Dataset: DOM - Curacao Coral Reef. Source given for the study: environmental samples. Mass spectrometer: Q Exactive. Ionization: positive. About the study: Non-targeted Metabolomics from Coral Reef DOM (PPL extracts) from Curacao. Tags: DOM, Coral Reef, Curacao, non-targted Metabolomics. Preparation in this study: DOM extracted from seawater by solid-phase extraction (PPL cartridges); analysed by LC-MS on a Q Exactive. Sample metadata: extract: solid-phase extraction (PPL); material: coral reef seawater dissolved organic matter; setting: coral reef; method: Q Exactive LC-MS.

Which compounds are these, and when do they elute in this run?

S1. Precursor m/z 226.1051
strong (>30%): 226.1051 [precursor] 89.0597 [C4H9O2+]
medium (5-30%): 133.0859 [C6H13O3+ (loss of C3H4NNaO)] 209.1384 103.0753 [C5H11O2+]
weak (<5%): 148.0757 [C9H10NO+ (loss of H7NaO3)] 147.1016 [C7H15O3+ (loss of C2H2NNaO)] 152.0682 [C6H11NNaO2+ (loss of C3H6O2)] 191.0703 149.0598 [C9H9O2+ (loss of H8NNaO2)]
-> The ion is C9H17NNaO4+. Another ion of the same compound would help confirm this. Eluted at 2.58 min.

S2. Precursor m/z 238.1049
strong (>30%): 238.1049 [precursor] 101.0597 [C5H9O2+]
medium (5-30%): 89.0597 [C4H9O2+] 203.1275 145.0860 [C7H13O3+ (loss of C3H4NNaO)] 193.0495 103.0752 [C5H11O2+] 115.0753 [C6H11O2+]
weak (<5%): 87.0442 [C4H7O2+] 220.1324
-> The ion is C10H17NNaO4+. Another ion of the same compound would help confirm this. Eluted at 3.06 min.

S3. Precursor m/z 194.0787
strong (>30%): 135.0439 [C8H7O2+ (loss of H6NNaO)] 194.0791 [precursor]
medium (5-30%): 107.0491 [C7H7O+ (loss of CH6NNaO2)]
weak (<5%): 88.0756 170.9732 121.0550 142.9782 120.0525 176.1069
-> The ion is C8H13NNaO3+. Another ion of the same compound would help confirm this. Eluted at 1.63 min.

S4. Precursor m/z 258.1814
strong (>30%): 114.0914 [C6H12NO+] 241.1548 [C12H21N2O3+ (loss of NH3)]
medium (5-30%): 128.0705 [C6H10NO2+] 258.1820 [precursor] 224.1283 96.0808 [C6H10N+] 131.1179 [C6H15N2O+] 206.1179 100.0758 [C5H10NO+] 111.0441 [C6H7O2+]
-> Likely formula C12H23N3O3 ([M+H]+, ion C12H24N3O3+). Eluted at 2.10 min.
Structure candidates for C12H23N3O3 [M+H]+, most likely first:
NC(=O)CCCCCNC(=O)CCCCC(N)=O (in silico): 0.18
not listed: 0.82

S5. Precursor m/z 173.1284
strong (>30%): 100.0756 [C5H10NO+ (loss of C3H7NO)] 99.0916 [C5H11N2+ (loss of C3H6O2)]
medium (5-30%): 117.1021 [C5H13N2O+ (loss of C3H4O)] 150.0140 156.1019 [C8H14NO2+ (loss of NH3)] 122.0191 149.9402 139.0752
weak (<5%): 90.9031 173.1280 [precursor]
-> Likely formula C8H16N2O2 ([M+H]+, ion C8H17N2O2+). Eluted at 1.82 min.
Structure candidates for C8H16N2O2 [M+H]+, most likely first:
N-[2-(propanoylamino)ethyl]propanamide, CCC(=O)NCCNC(=O)CC: 0.52
not listed: 0.48

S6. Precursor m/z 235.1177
strong (>30%): 103.0391 [C4H7O3+] 87.0442 [C4H7O2+] 89.0598 [C4H9O2+] 147.0440 [C9H7O2+ (loss of CH12O4)]
medium (5-30%): 133.0858 [C6H13O3+] 189.0442 118.0863 131.0704 [C6H11O3+] 103.0753 [C5H11O2+] 121.0862
-> The ion is C10H19O6+. Eluted at 2.35 min.
Structure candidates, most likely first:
O=C1COCCOCCOCCOCCO1 as [M+H]+ (in silico): 0.12
O=C(CO)OCCOCCOCCOCCO as [M+H-H2O]+: 0.05
not listed: 0.83

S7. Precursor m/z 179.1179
strong (>30%): 162.0913 [C10H12NO+ (loss of NH3)] 179.1176 [precursor] 134.0963 [C9H12N+ (loss of CH3NO)]
weak (<5%): 120.0806 155.9745 132.0807 93.0573 120.0526
-> The ion is C10H15N2O+. Eluted at 0.87 min.

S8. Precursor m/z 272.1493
strong (>30%): 254.1384 [C13H20NO4+ (loss of H2O)] 137.0596 [C8H9O2+] 219.1017 [C13H15O3+ (loss of 2 H2O + NH3)] 237.1122 [C13H17O4+ (loss of H2O + NH3)] 173.0961 [C12H13O+ (loss of CH9NO4)] 191.1067 [C12H15O2+ (loss of CH7NO3)] 130.0863 [C6H12NO2+] 201.0908 [C13H13O2+ (loss of H9NO3)] 227.1751 109.0646 [C7H9O+]
-> The ion is C13H22NO5+. Eluted at 2.74 min.

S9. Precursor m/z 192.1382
strong (>30%): 192.1381 [precursor] 119.0491 [C8H7O+ (loss of C4H11N)]
medium (5-30%): 133.0647 [C9H9O+ (loss of C3H9N)] 100.0756 [C5H10NO+ (loss of C7H8)]
weak (<5%): 105.0699 [C8H9+ (loss of C4H9NO)] 109.0647 [C7H9O+ (loss of C5H9N)] 174.0913 91.0543 [C7H7+]
-> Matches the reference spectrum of DEET. Formula C12H17NO, ion [M+H]+, structure CCN(CC)C(=O)c1cccc(C)c1. Eluted at 1.69 min.

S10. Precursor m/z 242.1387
strong (>30%): 207.1015 [C12H15O3+ (loss of H2O + NH3)] 147.0804 [C10H11O+ (loss of C2H9NO3)] 161.0961 [C11H13O+ (loss of CH7NO3)] 189.0909 [C12H13O2+ (loss of 2 H2O + NH3)] 224.1281 [C12H18NO3+ (loss of H2O)] 165.0910 [C10H13O2+ (loss of C2H7NO2)] 179.1066 [C11H15O2+ (loss of CH5NO2)]
medium (5-30%): 119.0855 [C9H11+] 242.1371 [precursor] 206.1171 [C12H16NO2+ (loss of 2 H2O)]
-> The ion is C12H20NO4+. Eluted at 2.84 min.

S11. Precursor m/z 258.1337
strong (>30%): 222.1125 [C12H16NO3+ (loss of 2 H2O)] 205.0859 [C12H13O3+ (loss of 2 H2O + NH3)] 177.0909 [C11H13O2+ (loss of CH7NO3)] 181.0858 [C10H13O3+ (loss of C2H7NO2)] 223.0965 [C12H15O4+ (loss of H2O + NH3)] 163.0753 [C10H11O2+ (loss of C2H9NO3)]
medium (5-30%): 121.0647 [C8H9O+] 180.1018 [C10H14NO2+ (loss of C2H6O3)] 149.0960 [C10H13O+] 240.1229 [C12H18NO4+ (loss of H2O)]
-> The ion is C12H20NO5+. Eluted at 3.04 min.

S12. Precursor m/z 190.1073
strong (>30%): 137.0596 [C8H9O2+ (loss of 2 H2O + NH3)]
medium (5-30%): 109.0647 [C7H9O+ (loss of CH7NO3)] 173.0807 [C8H13O4+ (loss of NH3)] 155.0701 [C8H11O3+ (loss of H2O + NH3)] 154.0860 [C8H12NO2+ (loss of 2 H2O)] 81.0700 [C6H9+] 172.0967 [C8H14NO3+ (loss of H2O)] 126.0912 [C7H12NO+ (loss of CH2O2 + H2O)] 130.0862 [C6H12NO2+ (loss of C2H4O2)] 127.0753 [C7H11O2+ (loss of CH5NO2)]
-> The ion is C8H16NO4+. Eluted at 1.22 min.

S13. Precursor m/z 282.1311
strong (>30%): 282.1310 [precursor] 152.0681 [C6H11NNaO2+] 264.1206 [C12H19NNaO4+ (loss of H2O)]
medium (5-30%): 166.0840 [C7H13NNaO2+] 151.0964 [C6H15O4+] 87.0441 [C4H7O2+]
weak (<5%): 89.0596 [C4H9O2+] 264.1518 199.0040 264.1610
-> Likely formula C12H21NO5 ([M+Na]+, ion C12H21NNaO5+). Eluted at 2.87 min.
Structure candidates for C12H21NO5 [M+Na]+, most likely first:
C=CCOC(=O)CCNC(=O)C(O)C(C)(C)CO (in silico): 0.08
CCOC(=O)C(C)=CNC(=O)C(O)C(C)(C)CO: 0.04
C=CC(=O)OCCCNC(=O)C(O)C(C)(C)CO: 0.04
C=C(CCCNC(=O)C(O)C(C)(C)CO)C(=O)O: 0.04
not listed: 0.80

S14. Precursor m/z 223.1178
strong (>30%): 99.0440 [C5H7O2+]
medium (5-30%): 117.0546 [C5H9O3+] 91.0542 [C7H7+] 89.0597 [C4H9O2+] 92.0575
weak (<5%): 205.1067 [C9H17O5+ (loss of H2O)] 149.0235 164.0786 206.1176 133.0864
-> The ion is C9H19O6+. Eluted at 2.43 min.

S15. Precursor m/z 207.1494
strong (>30%): 190.1227 [C12H16NO+ (loss of NH3)] 207.1493 [precursor]
medium (5-30%): 162.1278 [C11H16N+ (loss of CH3NO)]
weak (<5%): 172.1123 [C12H14N+ (loss of H2O + NH3)] 106.0651 93.0572 94.0652
-> Likely formula C12H18N2O ([M+H]+, ion C12H19N2O+). Eluted at 2.03 min.
Structure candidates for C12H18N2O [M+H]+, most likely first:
7-pyridin-2-ylheptanamide, NC(=O)CCCCCCc1ccccn1: 0.24
not listed: 0.76

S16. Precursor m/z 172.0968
strong (>30%): 137.0596 [C8H9O2+ (loss of H2O + NH3)] 109.0647 [C7H9O+ (loss of CH5NO2)]
medium (5-30%): 148.9769 130.9663 154.0861 [C8H12NO2+ (loss of H2O)] 81.0700 [C6H9+ (loss of C2H5NO3)] 125.9610 107.9503
weak (<5%): 89.9398 172.0972 [precursor]
-> The ion is C8H14NO3+. Eluted at 1.74 min.

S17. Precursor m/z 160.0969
strong (>30%): 111.0441 [C6H7O2+ (loss of CH7NO)] 128.0706 [C6H10NO2+ (loss of CH4O)] 115.0754 [C6H11O2+ (loss of CH3NO)] 100.0757 [C5H10NO+ (loss of C2H4O2)]
medium (5-30%): 113.9637 129.0546 [C6H9O3+ (loss of CH5N)] 143.0702 [C7H11O3+ (loss of NH3)] 83.0493 [C5H7O+ (loss of C2H7NO2)] 131.9742 97.0648 [C6H9O+ (loss of CH5NO2)]
-> Likely formula C7H13NO3 ([M+H]+, ion C7H14NO3+). Class: Fatty Acyls. Eluted at 2.63 min.

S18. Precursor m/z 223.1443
strong (>30%): 205.1336 [C12H17N2O+ (loss of H2O)] 188.1069 [C12H14NO+ (loss of H2O + NH3)] 223.1443 [precursor] 206.1176 [C12H16NO2+ (loss of NH3)]
medium (5-30%): 120.0445 [C7H6NO+] 149.0234 170.0964 [C12H12N+ (loss of 2 H2O + NH3)] 106.0649 [C7H8N+]
weak (<5%): 160.1120 [C11H14N+ (loss of CH5NO2)] 93.0572
-> Tentative composition C12H19N2O2+. Eluted at 0.92 min.

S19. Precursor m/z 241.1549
strong (>30%): 241.1548 [precursor] 223.1443 [C12H19N2O2+ (loss of H2O)] 206.1176 [C12H16NO2+ (loss of H2O + NH3)] 114.0913 [C6H12NO+] 111.0441 [C6H7O2+]
medium (5-30%): 224.1281 [C12H18NO3+ (loss of NH3)] 96.0807 [C6H10N+] 194.1174 [C11H16NO2+ (loss of CH5NO)] 178.1223 [C11H16NO+ (loss of CH5NO2)]
weak (<5%): 194.9435
-> The ion is C12H21N2O3+. Eluted at 2.01 min.

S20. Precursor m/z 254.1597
strong (>30%): 209.1019 [C8H17O6+ (loss of C2H7N)] 163.0964 [C7H15O4+ (loss of C3H9NO2)] 87.0441 [C4H7O2+] 191.0912 [C8H15O5+ (loss of C2H9NO)] 103.0388 [C4H7O3+]
medium (5-30%): 89.0597 [C4H9O2+] 103.0754 [C5H11O2+] 107.0702 [C4H11O3+] 90.9766 209.0815
-> Likely formula C10H20O6 ([M+NH4]+, ion C10H24NO6+). Eluted at 1.83 min.
Structure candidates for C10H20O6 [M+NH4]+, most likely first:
ethyl 2-[2-[2-(2-hydroxyethoxy)ethoxy]ethoxy]acetate, CCOC(=O)COCCOCCOCCO: 0.23
not listed: 0.77

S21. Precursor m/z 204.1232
strong (>30%): 151.0754 [C9H11O2+ (loss of 2 H2O + NH3)] 123.0804 [C8H11O+ (loss of CH7NO3)]
medium (5-30%): 168.1019 [C9H14NO2+ (loss of 2 H2O)] 144.1020 [C7H14NO2+ (loss of C2H4O2)] 81.0701 [C6H9+] 140.1070 [C8H14NO+ (loss of CH2O2 + H2O)] 95.0855 [C7H11+] 169.0861 [C9H13O3+ (loss of H2O + NH3)] 105.0700 [C8H9+ (loss of CH9NO4)] 127.0753 [C7H11O2+ (loss of C2H7NO2)]
-> The ion is C9H18NO4+. Eluted at 2.30 min.

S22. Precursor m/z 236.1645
strong (>30%): 236.1645 [precursor] 91.0542 [C7H7+]
medium (5-30%): 144.1019 [C7H14NO2+ (loss of C7H8)] 101.0597 [C5H9O2+]
weak (<5%): 136.1120 [C9H14N+] 195.0623 192.0989 177.0912 218.1173 84.0808
-> Likely formula C14H22NO2 ([M]+, ion C14H22NO2+). Eluted at 3.01 min.
Structure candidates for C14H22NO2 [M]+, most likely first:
C[N+](C)(CCCCC(=O)O)Cc1ccccc1 (in silico): 0.17
not listed: 0.83

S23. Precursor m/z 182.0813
strong (>30%): 164.0705 [C9H10NO2+ (loss of H2O)] 182.0810 [precursor]
medium (5-30%): 136.0756 [C8H10NO+ (loss of CH2O2)]
weak (<5%): 122.0599 164.1065 140.0707 158.9769
-> Likely formula C9H11NO3 ([M+H]+, ion C9H12NO3+). Eluted at 0.96 min.

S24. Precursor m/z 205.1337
strong (>30%): 205.1337 [precursor] 120.0444 [C7H6NO+ (loss of C5H11N)] 188.1070 [C12H14NO+ (loss of NH3)]
medium (5-30%): 142.0863 163.9402 99.0441 160.1124 [C11H14N+ (loss of CH3NO)] 125.0599 110.0601 [C6H8NO+ (loss of C6H9N)]
weak (<5%): 128.9507
-> Likely formula C12H16N2O ([M+H]+, ion C12H17N2O+). Eluted at 2.15 min.

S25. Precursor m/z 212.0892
strong (>30%): 89.0597 [C4H9O2+] 195.1225 133.0858 [C6H13O3+ (loss of C2H2NNaO)]
medium (5-30%): 212.0891 [precursor] 107.0702 [C4H11O3+] 177.1120 151.0964
weak (<5%): 114.0912 152.0703
-> The ion is C8H15NNaO4+. Another ion of the same compound would help confirm this. Eluted at 1.75 min.

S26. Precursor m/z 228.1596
strong (>30%): 228.1594 [precursor] 114.0913 [C6H12NO+] 170.1174 [C9H16NO2+ (loss of C3H6O)]
medium (5-30%): 163.9402 85.0648 [C5H9O+] 88.0757 [C4H10NO+] 181.9507
weak (<5%): 186.9559 86.0601 [C4H8NO+] 210.1492 [C12H20NO2+ (loss of H2O)]
-> The ion is C12H22NO3+. Eluted at 1.02 min.

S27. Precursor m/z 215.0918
strong (>30%): 169.0859 [C9H13O3+ (loss of CH2O2)] 141.0909 [C8H13O2+ (loss of C2H2O3)] 109.0648 [C7H9O+] 215.0893 [precursor] 123.0804 [C8H11O+ (loss of C2H4O4)]
medium (5-30%): 111.0441 [C6H7O2+] 151.0753 [C9H11O2+ (loss of CH2O2 + H2O)] 179.0703 [C10H11O3+ (loss of 2 H2O)] 81.0700 [C6H9+] 99.0804 [C6H11O+]
-> Likely formula C10H14O5 ([M+H]+, ion C10H15O5+). Eluted at 2.67 min.
